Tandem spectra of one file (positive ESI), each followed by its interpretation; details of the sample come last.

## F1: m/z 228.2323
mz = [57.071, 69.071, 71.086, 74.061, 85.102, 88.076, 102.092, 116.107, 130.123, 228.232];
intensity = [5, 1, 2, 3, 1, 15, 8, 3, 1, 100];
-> [M+H]+ of C14H29NO: Tetradecanamide, CCCCCCCCCCCCCC(N)=O, or an isomer much like it. Class: Fatty Acyls. Confidence 0.93. Elutes at 5.8 min.
Candidates for C14H29NO [M+H]+, with the chance of each: Tetradecanamide, CCCCCCCCCCCCCC(N)=O (0.93) | other (0.07)
Fragment ions: 57.071: C4H9+ | 69.071: C5H9+ | 71.086: C5H11+ | 74.061: C3H8NO+ | 85.102: C6H13+ | 88.076: C4H10NO+ | 102.092: C5H12NO+ | 116.107: C6H14NO+ | 130.123: C7H16NO+ | 228.232: C14H30NO+ (precursor)

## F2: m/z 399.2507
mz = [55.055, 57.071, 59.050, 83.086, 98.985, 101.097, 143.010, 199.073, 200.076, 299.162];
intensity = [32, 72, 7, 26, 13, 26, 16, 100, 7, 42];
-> [M+H]+ of C18H39O7P: Tri(butoxyethyl)phosphate, CCCCOCCOP(=O)(OCCOCCCC)OCCOCCCC. Class: Organic phosphoric acids and derivatives. Confidence 0.96. Elutes at 5.6 min.
Candidates for C18H39O7P [M+H]+, with the chance of each: Tri(butoxyethyl)phosphate, CCCCOCCOP(=O)(OCCOCCCC)OCCOCCCC (0.96) | other (0.04)
Fragment ions: 55.055: C4H7+ | 57.071: C4H9+ from *CCCC | 59.050: C3H7O+ | 83.086: C6H11+ | 98.985: H4O4P+ | 101.097: C6H13O+ from *CCOCCCC | 143.010: C2H8O5P+ | 199.073: C6H16O5P+ | 299.162: C12H28O6P+ from *OP(=O)(OCCOCCCC)OCCOCCCC

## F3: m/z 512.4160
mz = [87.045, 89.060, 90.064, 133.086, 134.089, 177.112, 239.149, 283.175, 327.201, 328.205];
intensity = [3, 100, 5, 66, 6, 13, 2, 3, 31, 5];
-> Ion C26H58NO8+, likely [M+NH4]+ of C26H54O8; structure open. Class: Organooxygen compounds. Confidence 0.96. Elutes at 5.9 min.
Candidates for C26H54O8 [M+NH4]+, with the chance of each: Dodecylheptaglycol, CCCCCCCCCCCCOCCOCCOCCOCCOCCOCCOCCO (0.30) | CCCCCCCCCCC(C)OCCOCCOCCOCCOCCOCCOCCO (in silico) (0.05) | other (0.65)
Fragment ions: 89.060: C4H9O2+ | 133.086: C6H13O3+ | 177.112: C8H17O4+ | 327.201: C14H31O8+

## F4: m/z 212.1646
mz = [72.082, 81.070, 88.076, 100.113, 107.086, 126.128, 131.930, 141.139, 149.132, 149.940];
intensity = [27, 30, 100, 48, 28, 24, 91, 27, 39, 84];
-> The ion is C12H22NO2+. Confidence 1.00. Elutes at 5.7 min.
Fragment ions: 81.070: C6H9+ | 107.086: C8H11+ | 149.132: C11H17+

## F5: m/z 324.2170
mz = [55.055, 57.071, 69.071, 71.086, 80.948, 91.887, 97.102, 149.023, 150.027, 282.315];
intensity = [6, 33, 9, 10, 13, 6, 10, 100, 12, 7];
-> Ion C18H30NO4+, likely [M+NH4]+ of C18H26O4; structure open. Confidence 0.97. Elutes at 5.8 min.
Candidates for C18H26O4 [M+NH4]+, with the chance of each: Dipentyl phthalate, CCCCCOC(=O)c1ccccc1C(=O)OCCCCC (0.14) | Monoisodecyl phthalate, CC(C)CCCCCCCOC(=O)c1ccccc1C(=O)O (0.03) | other (0.83)
Fragment ions: 55.055: C4H7+ | 57.071: C4H9+ | 69.071: C5H9+ | 71.086: C5H11+ | 97.102: C7H13+ | 149.023: C8H5O3+

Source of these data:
MS platform: Q Exactive
Study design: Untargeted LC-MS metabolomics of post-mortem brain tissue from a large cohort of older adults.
Run type: blank
Study: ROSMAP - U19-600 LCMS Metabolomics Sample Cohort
